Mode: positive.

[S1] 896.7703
pic 599.500 / 100 (C39H67O4+), pic 896.765 / 88 (C57H102NO6+ precursor), pic 879.740 / 86 (C57H99O6+ (loss of NH3)), pic 601.516 / 52 (C39H69O4+), pic 597.486 / 51 (C39H65O4+), pic 861.730 / 11 (C57H97O5+ (loss of H2O + NH3)), pic 263.237 / 7 (C18H31O+), pic 337.274 / 6 (C21H37O3+), pic 893.882 / 6, pic 261.221 / 6 (C18H29O+)
Interpretation: [M+NH4]+ of TG 54:6, C57H98O6 (rule-based lipid annotation). RT = 10.1 min

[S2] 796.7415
pic 523.472 / 100 (C33H63O4+), pic 796.740 / 69 (C49H98NO6+ precursor), pic 551.504 / 48 (C35H67O4+), pic 495.441 / 12 (C31H59O4+), pic 579.534 / 9 (C37H71O4+)
Interpretation: Lipid: TG 46:0 (C49H94O6, [M+NH4]+). RT = 10.4 min

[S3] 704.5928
pic 369.351 / 100 (C27H45+), pic 669.562 / 32 (C47H73O2+ (loss of H2O + NH3)), pic 367.338 / 8 (C27H43+), pic 301.214 / 8 (C20H29O2+), pic 229.192 / 5
Interpretation: Lipid CE 20:5;O (C47H74O3, [M+NH4]+); chains and positions are not fixed. Estimated probability 0.91. RT = 9.1 min

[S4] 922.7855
pic 922.783 / 100 (C59H104NO6+ precursor), pic 601.519 / 65 (C39H69O4+), pic 905.761 / 32 (C59H101O6+ (loss of NH3)), pic 623.504 / 31 (C41H67O4+), pic 625.519 / 30 (C41H69O4+), pic 603.534 / 22 (C39H71O4+), pic 575.504 / 20 (C37H67O4+), pic 649.519 / 13 (C43H69O4+), pic 339.290 / 6 (C21H39O3+), pic 287.237 / 6 (C20H31O+), pic 599.503 / 5 (C39H67O4+), pic 337.274 / 5 (C21H37O3+), pic 269.227 / 4 (C20H29+), pic 203.179 / 4 (C15H23+), pic 313.256 / 3, pic 919.812 / 3, pic 887.749 / 3 (C59H99O5+ (loss of H2O + NH3)), pic 627.534 / 3 (C41H71O4+)
Interpretation: Level 3: TG 56:7 | C59H100O6 | [M+NH4]+. RT = 10.3 min

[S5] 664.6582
pic 646.649 / 100 (C43H84NO2+ (loss of H2O)), pic 278.284 / 41 (C19H36N+), pic 664.659 / 22 (C43H86NO3+ precursor), pic 628.636 / 12 (C43H82NO+ (loss of 2 H2O)), pic 296.294 / 6 (C19H38NO+)
Interpretation: Likely formula C43H85NO3 ([M+H]+, ion C43H86NO3+). Likely class: Sphingolipids. Estimated probability 0.99. RT = 9.0 min

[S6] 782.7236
pic 782.724 / 100 (C48H96NO6+ precursor), pic 509.457 / 48 (C32H61O4+), pic 537.488 / 30 (C34H65O4+), pic 523.474 / 25 (C33H63O4+), pic 495.439 / 12 (C31H59O4+), pic 565.517 / 9 (C36H69O4+), pic 481.421 / 6 (C30H57O4+), pic 184.071 / 5, pic 551.503 / 5 (C35H67O4+)
Interpretation: Lipid: TG 45:0 (C48H92O6, [M+NH4]+). RT = 10.2 min

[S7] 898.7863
pic 898.782 / 100 (C57H104NO6+ precursor), pic 601.516 / 92 (C39H69O4+), pic 599.501 / 91 (C39H67O4+), pic 881.757 / 85 (C57H101O6+ (loss of NH3)), pic 603.532 / 61 (C39H71O4+), pic 625.518 / 41 (C41H69O4+), pic 575.504 / 36 (C37H67O4+), pic 597.487 / 18 (C39H65O4+), pic 577.518 / 15 (C37H69O4+), pic 863.749 / 14 (C57H99O5+ (loss of H2O + NH3)), pic 339.289 / 10 (C21H39O3+), pic 627.533 / 8 (C41H71O4+), pic 261.222 / 8 (C18H29O+), pic 895.898 / 8, pic 549.488 / 7 (C35H65O4+), pic 263.237 / 6 (C18H31O+), pic 337.274 / 5 (C21H37O3+), pic 265.253 / 4 (C18H33O+)
Interpretation: triacylglycerol; TG 54:5; C57H100O6; [M+NH4]+. RT = 10.3 min

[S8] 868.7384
pic 868.735 / 100 (C55H98NO6+ precursor), pic 573.487 / 32 (C37H65O4+), pic 851.711 / 29 (C55H95O6+ (loss of NH3)), pic 575.502 / 28 (C37H67O4+), pic 547.472 / 26 (C35H63O4+), pic 571.471 / 25 (C37H63O4+), pic 595.471 / 22 (C39H63O4+), pic 597.487 / 16 (C39H65O4+), pic 599.503 / 7 (C39H67O4+), pic 623.502 / 6 (C41H67O4+), pic 569.457 / 5 (C37H61O4+), pic 337.273 / 4 (C21H37O3+), pic 601.517 / 4 (C39H69O4+), pic 833.699 / 3 (C55H93O5+ (loss of H2O + NH3)), pic 313.273 / 3 (C19H37O3+), pic 259.205 / 2 (C18H27O+), pic 549.485 / 2 (C35H65O4+), pic 261.221 / 2 (C18H29O+), pic 865.946 / 2, pic 287.237 / 2 (C20H31O+), pic 521.453 / 2 (C33H61O4+), pic 311.258 / 2 (C19H35O3+)
Interpretation: [M+NH4]+ of TG 52:6, C55H94O6 (rule-based lipid annotation). RT = 9.9 min

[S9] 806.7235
pic 806.723 / 100 (C50H96NO6+ precursor), pic 509.454 / 22 (C32H61O4+), pic 547.470 / 20 (C35H63O4+), pic 549.481 / 18, pic 561.485 / 17 (C36H65O4+), pic 533.456 / 12 (C34H61O4+), pic 507.439 / 10 (C32H59O4+), pic 535.471 / 9 (C34H63O4+), pic 521.454 / 6 (C33H61O4+), pic 575.501 / 5 (C37H67O4+), pic 589.519 / 5 (C38H69O4+), pic 563.499 / 5 (C36H67O4+), pic 577.520 / 5 (C37H69O4+), pic 519.438 / 4 (C33H59O4+), pic 537.482 / 3, pic 789.696 / 3 (C50H93O6+ (loss of NH3)), pic 523.471 / 2 (C33H63O4+), pic 313.274 / 1 (C19H37O3+)
Interpretation: triacylglycerol; TG 47:2; C50H92O6; [M+NH4]+. Sum composition; the individual chains are not resolved. RT = 10.1 min

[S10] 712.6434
pic 712.644 / 100 (C43H86NO6+ precursor), pic 439.379 / 68 (C27H51O4+), pic 495.440 / 45 (C31H59O4+), pic 467.409 / 28 (C29H55O4+), pic 551.503 / 21 (C35H67O4+), pic 523.471 / 19 (C33H63O4+), pic 411.347 / 6 (C25H47O4+)
Interpretation: [M+NH4]+ of TG 40:0, C43H82O6 (rule-based lipid annotation). Only the total of carbons and double bonds is known. RT = 9.5 min

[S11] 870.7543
pic 573.486 / 100 (C37H65O4+), pic 870.751 / 94 (C55H100NO6+ precursor), pic 599.502 / 86 (C39H67O4+), pic 853.727 / 81 (C55H97O6+ (loss of NH3)), pic 575.502 / 60 (C37H67O4+), pic 597.487 / 50 (C39H65O4+), pic 571.472 / 36 (C37H63O4+), pic 601.518 / 15 (C39H69O4+), pic 835.717 / 13 (C55H95O5+ (loss of H2O + NH3)), pic 261.222 / 8 (C18H29O+), pic 263.238 / 7 (C18H31O+), pic 867.952 / 6, pic 337.275 / 5 (C21H37O3+)
Interpretation: triacylglycerol; TG 52:5; C55H96O6; [M+NH4]+. RT = 10.0 min

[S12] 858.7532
pic 858.754 / 100 (C54H100NO6+ precursor), pic 561.487 / 37 (C36H65O4+), pic 599.503 / 24 (C39H67O4+), pic 601.519 / 18 (C39H69O4+), pic 563.502 / 16 (C36H67O4+), pic 841.723 / 14 (C54H97O6+ (loss of NH3)), pic 559.471 / 14 (C36H63O4+), pic 573.486 / 8 (C37H65O4+), pic 585.486 / 8 (C38H65O4+), pic 587.500 / 5 (C38H67O4+), pic 575.502 / 3 (C37H67O4+), pic 823.715 / 2 (C54H95O5+ (loss of H2O + NH3)), pic 339.288 / 2 (C21H39O3+), pic 337.274 / 2 (C21H37O3+), pic 577.516 / 2 (C37H69O4+)
Interpretation: triacylglycerol; TG 51:4; C54H96O6; [M+NH4]+. RT = 10.2 min

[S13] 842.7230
pic 842.720 / 100 (C53H96NO6+ precursor), pic 521.455 / 24 (C33H61O4+), pic 825.695 / 17 (C53H93O6+ (loss of NH3)), pic 547.471 / 17 (C35H63O4+), pic 549.487 / 13 (C35H65O4+), pic 597.486 / 13 (C39H65O4+), pic 545.455 / 12 (C35H61O4+), pic 571.471 / 10 (C37H63O4+), pic 569.455 / 9 (C37H61O4+), pic 543.439 / 8 (C35H59O4+), pic 601.517 / 7 (C39H69O4+), pic 599.502 / 6 (C39H67O4+), pic 575.502 / 6 (C37H67O4+), pic 573.487 / 4 (C37H65O4+), pic 625.515 / 3 (C41H69O4+), pic 807.682 / 2 (C53H91O5+ (loss of H2O + NH3)), pic 287.237 / 2 (C20H31O+), pic 311.259 / 1 (C19H35O3+), pic 339.289 / 1 (C21H39O3+), pic 261.222 / 1 (C18H29O+), pic 313.273 / 1 (C19H37O3+), pic 337.274 / 1 (C21H37O3+)
Interpretation: triacylglycerol; TG 50:5; C53H92O6; [M+NH4]+. Sum composition; the individual chains are not resolved. RT = 9.9 min

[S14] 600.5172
pic 600.517 / 100 (C35H70NO6+ precursor), pic 439.375 / 75 (C27H51O4+), pic 327.251 / 40 (C19H35O4+), pic 411.341 / 25, pic 383.319 / 20, pic 467.436 / 18, pic 102.129 / 13, pic 355.281 / 5 (C21H39O4+), pic 565.526 / 5, pic 439.342 / 4, pic 415.258 / 4, pic 210.158 / 3
Interpretation: Composition C35H70NO6+; not identified further. Estimated probability 1.00. RT = 8.9 min

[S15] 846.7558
pic 549.485 / 100 (C35H65O4+), pic 573.485 / 87 (C37H65O4+), pic 601.516 / 81 (C39H69O4+), pic 575.500 / 80 (C37H67O4+), pic 547.470 / 79 (C35H63O4+), pic 846.751 / 70 (C53H100NO6+ precursor), pic 829.726 / 46 (C53H97O6+ (loss of NH3)), pic 263.237 / 12 (C18H31O+), pic 577.517 / 10 (C37H69O4+), pic 603.531 / 10 (C39H71O4+), pic 811.717 / 9 (C53H95O5+ (loss of H2O + NH3)), pic 844.035 / 9, pic 551.505 / 7 (C35H67O4+), pic 313.274 / 4 (C19H37O3+)
Interpretation: [M+NH4]+ of TG 50:3, C53H96O6 (rule-based lipid annotation). RT = 10.2 min

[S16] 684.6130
pic 684.610 / 100 (C41H82NO6+ precursor), pic 467.408 / 47 (C29H55O4+), pic 411.345 / 45 (C25H47O4+), pic 439.376 / 37 (C27H51O4+), pic 495.438 / 18 (C31H59O4+), pic 523.471 / 18 (C33H63O4+), pic 551.498 / 8, pic 383.314 / 6 (C23H43O4+)
Interpretation: Lipid: TG 38:0 (C41H78O6, [M+NH4]+). Sum composition; the individual chains are not resolved. RT = 9.2 min

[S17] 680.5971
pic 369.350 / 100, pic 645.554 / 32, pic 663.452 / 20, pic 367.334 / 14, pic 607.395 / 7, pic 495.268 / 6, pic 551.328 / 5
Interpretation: No annotation. RT = 9.2 min

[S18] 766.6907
pic 766.691 / 100 (C47H92NO6+ precursor), pic 493.424 / 47 (C31H57O4+), pic 467.408 / 40 (C29H55O4+), pic 577.517 / 26 (C37H69O4+), pic 549.487 / 20 (C35H65O4+), pic 521.456 / 20 (C33H61O4+), pic 495.439 / 15 (C31H59O4+), pic 551.502 / 10 (C35H67O4+), pic 523.471 / 6 (C33H63O4+), pic 465.394 / 6 (C29H53O4+), pic 605.547 / 3 (C39H73O4+)
Interpretation: Level 3: TG 44:1 | C47H88O6 | [M+NH4]+. RT = 9.9 min

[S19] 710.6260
pic 710.628 / 100 (C43H84NO6+ precursor), pic 411.345 / 30 (C25H47O4+), pic 437.361 / 30 (C27H49O4+), pic 493.423 / 23 (C31H57O4+), pic 521.455 / 22 (C33H61O4+), pic 549.485 / 20 (C35H65O4+), pic 465.391 / 19 (C29H53O4+), pic 439.376 / 15 (C27H51O4+), pic 577.514 / 14 (C37H69O4+), pic 467.407 / 5 (C29H55O4+), pic 495.438 / 3 (C31H59O4+), pic 523.472 / 2 (C33H63O4+), pic 693.604 / 1 (C43H81O6+ (loss of NH3))
Interpretation: triacylglycerol; TG 40:1; C43H80O6; [M+NH4]+. RT = 9.2 min

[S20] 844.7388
pic 547.469 / 100 (C35H63O4+), pic 599.500 / 89 (C39H67O4+), pic 844.735 / 84 (C53H98NO6+ precursor), pic 827.709 / 71 (C53H95O6+ (loss of NH3)), pic 573.486 / 65 (C37H65O4+), pic 549.487 / 42 (C35H65O4+), pic 545.456 / 41 (C35H61O4+), pic 571.471 / 27 (C37H63O4+), pic 601.516 / 21 (C39H69O4+), pic 575.502 / 12 (C37H67O4+), pic 809.700 / 11 (C53H93O5+ (loss of H2O + NH3)), pic 263.237 / 9 (C18H31O+), pic 842.020 / 7, pic 261.221 / 6 (C18H29O+), pic 285.242 / 4 (C17H33O3+)
Interpretation: triacylglycerol; TG 50:4; C53H94O6; [M+NH4]+. RT = 10.0 min

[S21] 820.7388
pic 547.469 / 100 (C35H63O4+), pic 575.501 / 94 (C37H67O4+), pic 523.470 / 93 (C33H63O4+), pic 521.454 / 86 (C33H61O4+), pic 549.486 / 72 (C35H65O4+), pic 820.735 / 69 (C51H98NO6+ precursor), pic 603.533 / 44 (C39H71O4+), pic 577.517 / 37 (C37H69O4+), pic 803.711 / 12 (C51H95O6+ (loss of NH3)), pic 818.102 / 6, pic 263.237 / 6 (C18H31O+), pic 519.441 / 6 (C33H59O4+)
Interpretation: Lipid: TG 48:2 (C51H94O6, [M+NH4]+). RT = 10.2 min

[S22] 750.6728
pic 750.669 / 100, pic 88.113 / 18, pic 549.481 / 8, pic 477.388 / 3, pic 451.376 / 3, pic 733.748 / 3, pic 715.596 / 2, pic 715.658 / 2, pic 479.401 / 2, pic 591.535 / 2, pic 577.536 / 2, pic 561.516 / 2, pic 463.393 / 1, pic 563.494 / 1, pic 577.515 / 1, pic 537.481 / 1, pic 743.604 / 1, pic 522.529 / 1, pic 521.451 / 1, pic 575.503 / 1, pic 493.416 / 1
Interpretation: Not annotated. RT = 9.6 min

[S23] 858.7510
pic 547.473 / 100 (C35H63O4+), pic 549.488 / 45 (C35H65O4+), pic 575.503 / 25 (C37H67O4+), pic 841.691 / 23, pic 573.496 / 6, pic 599.504 / 6 (C39H67O4+), pic 601.540 / 4 (C36H73O6+), pic 88.113 / 4 (C5H14N+)
Interpretation: triacylglycerol; TG 51:4; C54H96O6; [M+NH4]+. RT = 9.5 min

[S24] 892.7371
pic 892.735 / 100 (C57H98NO6+ precursor), pic 597.486 / 26 (C39H65O4+), pic 595.470 / 16 (C39H63O4+), pic 875.710 / 15 (C57H95O6+ (loss of NH3)), pic 599.502 / 9 (C39H67O4+), pic 619.527 / 5 (C39H71O5+), pic 593.509 / 3 (C37H69O5+), pic 577.516 / 2 (C37H69O4+), pic 573.485 / 2 (C37H65O4+), pic 857.704 / 2 (C57H93O5+ (loss of H2O + NH3)), pic 337.273 / 2 (C21H37O3+), pic 571.469 / 2 (C37H63O4+), pic 261.220 / 1 (C18H29O+), pic 621.486 / 1 (C41H65O4+)
Interpretation: Lipid: TG 54:8 (C57H94O6, [M+NH4]+). RT = 9.7 min

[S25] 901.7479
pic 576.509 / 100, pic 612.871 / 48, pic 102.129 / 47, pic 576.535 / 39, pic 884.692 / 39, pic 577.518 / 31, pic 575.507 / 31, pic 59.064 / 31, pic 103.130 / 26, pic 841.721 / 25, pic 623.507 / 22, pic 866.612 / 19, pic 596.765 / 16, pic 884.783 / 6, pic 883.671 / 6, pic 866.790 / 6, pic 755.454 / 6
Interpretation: Unassigned. RT = 9.8 min

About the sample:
Run type: pooled QC
Method: positive mode
Study: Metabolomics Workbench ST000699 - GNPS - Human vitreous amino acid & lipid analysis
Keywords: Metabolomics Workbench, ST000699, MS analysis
